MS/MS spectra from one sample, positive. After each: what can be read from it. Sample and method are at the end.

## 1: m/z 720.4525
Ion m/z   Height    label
681.4997  4
581.3658  13
369.2316  7
351.2204  7
289.1805  9         C18H25O3+
183.1744  8         C12H23O+
181.1588  16        C12H21O+
169.0497  35        C8H9O4+
163.1484  20        C12H19+
139.0388  6         C7H7O3+
135.1170  5         C10H15+
127.0392  43        C6H7O3+
121.1016  10        C9H13+
109.1013  5         C8H13+
109.0288  100       C6H5O2+
107.0859  7         C8H11+
97.0653   10        C6H9O+
97.0288   7         C5H5O2+
95.0860   11        C7H11+
93.0703   6         C7H9+
85.1019   5         C6H13+
81.0705   14        C6H9+
81.0341   12        C5H5O+
79.0547   3
71.0860   7         C5H11+
69.0705   5         C5H9+
67.0549   6         C5H7+
57.0706   6         C4H9+
What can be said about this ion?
Ion C36H66NO13+, likely [M+NH4]+ of C36H62O13; structure open. Confidence 0.98. Eluted at 5.2 min.

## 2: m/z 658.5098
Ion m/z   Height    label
658.5104  29        precursor
642.4833  5         C32H68NO11+ (CH4 lost)
641.4791  5
574.1621  4
459.2803  31        C20H43O11+
413.2414  4
184.0728  6
177.1130  8         C8H17O4+
162.8884  4
133.0862  58        C6H13O3+
104.1074  24
91.9289   4
89.0604   100       C4H9O2+
87.0446   9         C4H7O2+
75.0134   3
71.0863   4         C5H11+
63.0682   3
62.0395   3
59.0612   33
57.0707   15        C4H9+
54.0003   3
51.9137   3
Best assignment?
The ion is C33H72NO11+. Class: Organooxygen compounds. Confidence 0.97. Eluted at 4.0 min.

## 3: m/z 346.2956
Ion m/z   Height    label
311.2587  18        C19H35O3+ (H2O + NH3 lost)
297.2415  10
284.2953  46        C18H38NO+ (CH2O3 lost)
280.2360  10
279.2319  100       C18H31O2+ (CH9NO2 lost)
237.1640  41
147.1171  17        C11H15+
135.1170  10        C10H15+
131.0857  8         C10H11+
123.1171  22        C9H15+
121.1012  21        C9H13+
109.1016  26        C8H13+
107.0858  10        C8H11+
105.0702  9         C8H9+
99.0807   19        C6H11O+
95.0862   52        C7H11+
93.0703   10        C7H9+
91.9301   32
88.0764   9
83.0862   10        C6H11+
81.0706   59        C6H9+
71.0863   30        C5H11+
70.0658   8
69.0705   19        C5H9+
67.0550   41        C5H7+
59.0613   37
57.0708   8         C4H9+
55.0550   8         C4H7+
Which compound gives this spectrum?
The ion is C19H40NO4+. Class: Fatty Acyls. Confidence 0.95. Eluted at 2.6 min.

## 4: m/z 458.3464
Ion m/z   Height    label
458.3488  12        precursor
442.3245  26
441.3218  100       C25H45O6+ (NH3 lost)
316.1846  10
315.1808  78        C16H27O6+
291.2333  13
247.2056  14        C17H27O+
209.1175  12        C12H17O3+
177.1118  6
165.0914  40        C10H13O2+
147.0804  11        C10H11O+
147.0653  6         C6H11O4+
133.0863  47
129.0548  6         C6H9O3+
122.0683  6
121.0652  72        C8H9O+
111.0444  8         C6H7O2+
101.0602  7         C5H9O2+
93.0705   11        C7H9+
91.9320   9
89.0604   73
88.1128   16
86.9090   9
85.1017   7         C6H13+
84.9120   9
71.0863   45        C5H11+
59.0612   36
57.0708   22        C4H9+
What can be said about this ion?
The ion is C25H48NO6+. Class: Benzene and substituted derivatives. Confidence 1.00. Eluted at 3.3 min.

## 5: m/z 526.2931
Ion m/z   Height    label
508.2826  9         C27H43NO6P+ (H2O lost)
386.2777  23
385.2744  100       C25H37O3+
327.2003  12        C24H25N+•
145.1014  7         C11H13+
133.1014  9         C10H13+
133.0857  8
131.0860  14        C10H11+
125.0001  7         C2H6O4P+
121.1016  6         C9H13+
119.0858  13        C9H11+
117.0700  9         C9H9+
107.0863  8         C8H11+
105.0705  15        C8H9+
95.0863   13        C7H11+
93.0704   23        C7H9+
91.0549   24        C7H7+
89.0604   17
86.0971   20        C5H12N+
85.1017   7         C6H13+
81.0706   19        C6H9+
79.0550   19        C6H7+
71.0863   7         C5H11+
69.0707   6         C5H9+
67.0551   24        C5H7+
62.0609   20        C2H8NO+
59.0613   47
57.0708   7         C4H9+
Identity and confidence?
The ion is C27H45NO7P+. Class: Glycerophospholipids. Confidence 0.99. Eluted at 3.1 min.

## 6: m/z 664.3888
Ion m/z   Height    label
559.7999  5
525.3076  10
436.3884  4
426.4300  5
391.4001  5
279.1605  6         C16H23O4+
241.7314  4
184.0735  16
181.1591  7         C12H21O+
179.8529  4
169.0497  17        C8H9O4+
153.1275  6         C10H17O+
139.0385  5         C7H7O3+
135.1176  13        C10H15+
132.1389  9
127.0393  29        C6H7O3+
109.0289  100       C6H5O2+
104.1076  9
102.1277  4
99.8628   4
97.0655   7         C6H9O+
95.0860   6         C7H11+
88.1127   7
86.0970   7
81.0342   6         C5H5O+
79.0549   4
69.0705   4
59.0613   34
What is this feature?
Ion C32H58NO13+, likely [M+NH4]+ of C32H54O13; structure open. Confidence 0.95. Eluted at 3.4 min.

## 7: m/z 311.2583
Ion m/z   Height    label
311.2588  20        precursor
279.2322  44
261.2210  10
209.1176  13
147.1170  24        C11H15+
131.1065  13
123.1170  29        C9H15+
121.1014  17        C9H13+
119.0858  16        C9H11+
109.1018  21        C8H13+
107.0857  13        C8H11+
105.0705  16        C8H9+
104.0795  16
103.0759  100       C5H11O2+
99.0810   15        C6H11O+
95.0861   61        C7H11+
93.0708   16        C7H9+
91.0548   11        C7H7+
87.0445   13
83.0862   29        C6H11+
81.0706   94        C6H9+
79.0549   15        C6H7+
71.0862   22        C5H11+
69.0706   55        C5H9+
67.0550   51        C5H7+
59.0500   36        C3H7O+
57.0707   10        C4H9+
55.0552   15        C4H7+
Identity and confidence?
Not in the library, but it fragments like FA 18:2 offset by +30.0106 = +CH2O. Ion C19H35O3+, neutral C19H34O3. The link is tentative. Eluted at 2.9 min.

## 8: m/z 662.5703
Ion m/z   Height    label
607.3913  10
495.2653  23
439.2037  13
367.3365  10
361.2742  18        C23H37O3+
342.3087  13
341.3054  100       C21H41O3+
287.2374  23        C20H31O+
269.2266  16        C20H29+
203.1794  20        C15H23+
133.1015  15        C10H13+
131.0857  11        C10H11+
119.0858  17        C9H11+
109.1016  12        C8H13+
105.0704  14        C8H9+
97.1019   9         C7H13+
95.0861   26        C7H11+
93.0704   15        C7H9+
91.9319   14
91.0547   20        C7H7+
85.1020   13        C6H13+
83.0862   11        C6H11+
81.0706   20        C6H9+
71.0863   24        C5H11+
69.0707   10        C5H9+
67.0550   17        C5H7+
59.0613   13
57.0708   22        C4H9+
What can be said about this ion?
Ion formula probably C41H76NO5+. Eluted at 14.0 min.

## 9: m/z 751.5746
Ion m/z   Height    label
751.5690  100       precursor
693.5055  9
692.4987  43        C38H72NNaO6P+ (C3H9N lost)
569.5109  17
568.5073  71
528.5148  6
308.2976  2
262.2532  1
185.0781  3
184.0736  49
146.9819  40
125.0002  5
109.1016  2
104.1077  12
97.1013   2
95.0861   7         C7H11+
93.0702   5         C7H9+
91.9339   1
91.9289   2
86.0971   62        C5H12N+
83.0862   2         C6H11+
81.0705   7         C6H9+
71.0735   8
69.0705   6
67.0549   6
60.0814   2
55.0551   1
What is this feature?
Tentative: SM 36:2;O2 (C41H81N2O6P, [M+Na]+). Belongs to sphingomyelin. Eluted at 12.3 min.

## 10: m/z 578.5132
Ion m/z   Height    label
340.2861  2
323.2776  13
322.2743  100       C20H36NO2+
308.2583  4         C19H34NO2+
290.2482  6         C19H32NO+
279.2680  2
247.2426  5         C18H31+
154.0863  2
140.0707  15        C7H10NO2+
135.1171  6         C10H15+
122.0603  4
121.1015  7         C9H13+
109.1016  3
108.0448  24        C6H6NO+
107.0860  6         C8H11+
97.0654   4
95.0861   8         C7H11+
93.0705   14        C7H9+
88.0399   5         C3H6NO2+
83.0862   4
81.0706   8         C6H9+
79.0550   13        C6H7+
76.0401   4
71.0862   3
69.0706   4         C5H9+
67.0550   8         C5H7+
59.0612   3
57.0708   3
What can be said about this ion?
The ion is C36H68NO4+. Confidence 0.98. Eluted at 13.4 min.

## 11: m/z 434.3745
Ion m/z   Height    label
434.3683  2
417.3682  17
416.3651  80        C26H46N3O+ (H2O lost)
205.1235  3
197.0383  7
191.1067  23        C12H15O2+
179.0273  2
177.0910  5         C11H13O2+
167.0704  9
165.0908  2
156.0111  5
152.0828  10        C7H10N3O+
151.0755  100       C9H11O2+
150.0678  25
149.0238  9
138.0012  2
135.0806  2
122.0729  3
111.1172  7         C8H15+
97.1016   9         C7H13+
95.0857   2
91.9315   11
85.1019   16        C6H13+
83.0862   6         C6H11+
71.0863   19        C5H11+
69.0707   11        C5H9+
59.0612   13        C2H7N2+
57.0708   13        C4H9+
Identity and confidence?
Ion C26H48N3O2+; neutral C26H47N3O2, RDBE 5; structure open. Eluted at 8.8 min.

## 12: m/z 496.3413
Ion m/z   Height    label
496.3387  42        precursor
478.3290  8         C24H49NO6P+ (H2O lost)
439.2622  8
437.2665  6         C21H42O7P+ (C3H9N lost)
311.2574  6         C19H35O3+
297.2419  12        C18H33O3+
283.1756  14
185.0772  5
184.0736  100
184.0077  5
158.0077  8
147.0656  21        C6H11O4+
133.0865  11
129.0549  25        C6H9O3+
125.0001  14        C2H6O4P+
111.0445  20        C6H7O2+
104.1075  70        C5H14NO+
101.0601  24        C5H9O2+
99.1174   8         C7H15+
89.0603   19
86.0971   26        C5H12N+
85.1018   36        C6H13+
73.0290   6         C3H5O2+
71.0863   54        C5H11+
69.0704   5         C5H9+
60.0815   6         C3H10N+
59.0612   27
57.0708   41        C4H9+
Annotation?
The ion is C24H51NO7P+. Class: Glycerophospholipids. Confidence 0.95. Eluted at 6.5 min.

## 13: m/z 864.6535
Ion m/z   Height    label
864.6619  16
524.3708  4
185.0772  4
184.0736  100
125.0000  9         C2H6O4P+
104.1075  28        C5H14NO+
86.0971   22        C5H12N+
60.0816   4         C3H10N+
Identity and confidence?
Ion C50H91NO8P+, likely [M+H]+ of C50H90NO8P; structure open. Class: Glycerophospholipids. Confidence 0.97. Eluted at 13.5 min.

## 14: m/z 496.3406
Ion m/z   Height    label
496.3390  42        precursor
311.2570  12
297.2434  12        C18H33O3+
283.1760  20
201.0341  3
184.0737  100
158.0070  4
147.0651  29        C6H11O4+
133.0863  9
129.0549  43        C6H9O3+
124.9998  14        C2H6O4P+
113.1332  7         C8H17+
111.0444  28        C6H7O2+
104.1075  75        C5H14NO+
101.0604  36        C5H9O2+
99.1176   6         C7H15+
97.1018   3
89.0603   29
88.1129   6         C5H14N+
86.0970   24        C5H12N+
85.1018   57        C6H13+
73.0290   4
71.0863   84        C5H11+
69.0707   7         C5H9+
60.0816   4         C3H10N+
59.0612   15
57.0708   56        C4H9+
55.0550   5         C4H7+
Identity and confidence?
The ion is C24H51NO7P+. Class: Glycerophospholipids. Confidence 0.95. Eluted at 7.1 min.

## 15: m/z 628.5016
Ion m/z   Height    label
628.5018  25        precursor
611.4723  14        C32H67O10+ (NH3 lost)
415.2535  21        C18H39O10+
294.1072  3
267.1902  2
224.2081  2
177.1117  11        C8H17O4+
135.0795  2
133.1250  2
133.0861  28        C6H13O3+
132.9053  2
117.0907  3
104.1075  4
100.8690  2
97.1022   3
89.0603   100       C4H9O2+
88.1127   4
87.0444   5         C4H7O2+
85.1017   9         C6H13+
73.0652   2
73.0292   22        C3H5O2+
71.0862   17        C5H11+
69.0707   2
59.0612   25
57.0706   11        C4H9+
51.9783   2
What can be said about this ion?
Level 4: C32H66O10 | [M+NH4]+. Eluted at 4.8 min.

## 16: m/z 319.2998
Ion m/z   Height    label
319.3000  100       precursor
301.2887  8         C22H37+ (H2O lost)
221.1169  6
165.0545  5
151.1485  5         C11H19+
135.0678  5
123.1171  10        C9H15+
121.1011  6         C9H13+
109.1017  33        C8H13+
107.0854  5         C8H11+
97.1016   4         C7H13+
95.0861   55        C7H11+
83.0862   10        C6H11+
81.0706   51        C6H9+
79.0547   5         C6H7+
69.0704   10        C5H9+
67.0550   48        C5H7+
57.0706   7         C4H9+
53.9337   3
Which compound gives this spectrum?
The ion is C22H39O+. Class: Fatty Acyls. Confidence 1.00. Eluted at 6.1 min.

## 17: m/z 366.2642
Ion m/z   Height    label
173.1329  4
159.1169  14        C12H15+
147.1170  5         C11H15+
145.1012  7         C11H13+
135.1175  2
133.1014  5         C10H13+
131.0859  2
123.1172  2
121.1016  2
119.0859  2
111.1172  2
109.1017  5         C8H13+
107.0859  4         C8H11+
105.0703  5         C8H9+
97.1019   2
95.0861   7         C7H11+
93.0707   2
89.1161   4
88.1127   100
88.0762   3
83.0860   4         C6H11+
81.0707   7         C6H9+
69.0707   3
67.0550   3
Identity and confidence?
The ion is C21H36NO4+. Confidence 0.95. Eluted at 16.9 min.

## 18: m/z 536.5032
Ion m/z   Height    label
536.5041  6         precursor
519.4985  5
518.4938  14        C34H64NO2+ (H2O lost)
299.0617  5
280.2643  6         C18H34NO+
264.2687  2
263.2559  12
262.2531  100       C18H32N+
96.0813   4         C6H10N+
95.0861   5         C7H11+
94.0654   3
93.0701   3
91.9307   3
88.1126   6         C5H14N+
82.0658   15        C5H8N+
81.0704   5         C6H9+
79.0548   3
70.0658   4
67.0549   3
Identity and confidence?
Ion C34H66NO3+, likely [M+H]+ of C34H65NO3; structure open. Class: Sphingolipids. Confidence 0.97. Eluted at 12.2 min.

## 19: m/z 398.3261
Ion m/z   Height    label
313.1939  4
277.2173  8
121.1014  5
119.0862  7
107.0858  4
95.0861   6         C7H11+
93.0703   4         C7H9+
88.1129   3
86.0322   4
85.1017   3
85.0291   100       C4H5O2+
81.0708   6         C6H9+
69.0705   4         C5H9+
67.0548   5         C5H7+
60.0815   10        C3H10N+
59.0613   23
57.0704   3         C4H9+
Which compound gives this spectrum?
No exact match. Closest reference: CAR 16:0 ([M+H]+ 400.3421), shifted by -2.0157 (-H2). Likely C23H43NO4, observed as [M+H]+. The link is tentative. Eluted at 3.1 min.

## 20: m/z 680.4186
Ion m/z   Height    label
680.4281  7         precursor
531.5850  7
184.0738  8
169.0494  26        C8H9O4+
127.0393  30        C6H7O3+
111.9253  6
109.0289  100       C6H5O2+
91.9308   7
71.0861   7         C5H11+
69.9835   5
59.0610   8
57.0707   10        C4H9+
What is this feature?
Ion C33H62NO13+, likely [M+NH4]+ of C33H58O13; structure open. Class: Saccharolipids. Confidence 0.92. Eluted at 4.4 min.
Possible structures for C33H58O13 [M+NH4]+ (probability): CCCCCCCCCCCC(=O)OC1C(OCC(O)C(O)CO)OC(COC(C)=O)C(OC(C)=O)C1OC(=O)CCCCCC (in silico) (13%); Ustilipid E1, CCCCCCCCCCCCCCCC(=O)OC1C(OC(C)=O)C(COC(C)=O)OC(OCC(O)C(O)CO)C1OC(=O)CC (3%); none of these (84%)

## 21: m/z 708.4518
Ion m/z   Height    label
570.3677  2
569.3668  16
183.1745  13        C12H23O+
169.1588  5         C11H21O+
169.0497  31        C8H9O4+
155.1429  3
141.1271  2
139.0391  7         C7H7O3+
127.0392  38        C6H7O3+
110.0319  3
109.1013  8         C8H13+
109.0289  100       C6H5O2+
97.0288   7         C5H5O2+
95.0859   11        C7H11+
91.9346   3
91.9289   3
85.1017   7         C6H13+
83.0860   3
81.0704   7         C6H9+
81.0342   11        C5H5O+
71.0863   13        C5H11+
67.0548   6         C5H7+
57.0708   12        C4H9+
Which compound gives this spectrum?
Ion C35H66NO13+, likely [M+NH4]+ of C35H62O13; structure open. Class: Saccharolipids. Confidence 0.97. Eluted at 5.3 min.
Possible structures for C35H62O13 [M+NH4]+ (probability): CCCCCCCCCCCC(=O)OC1C(OCC(O)C(O)CO)OC(COC(C)=O)C(OC(C)=O)C1OC(=O)CCCCCCCC (in silico) (17%); none of these (83%)

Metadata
Organism or sample type: Homo sapiens
Mass spectrometer: Q-Exactive
Preparation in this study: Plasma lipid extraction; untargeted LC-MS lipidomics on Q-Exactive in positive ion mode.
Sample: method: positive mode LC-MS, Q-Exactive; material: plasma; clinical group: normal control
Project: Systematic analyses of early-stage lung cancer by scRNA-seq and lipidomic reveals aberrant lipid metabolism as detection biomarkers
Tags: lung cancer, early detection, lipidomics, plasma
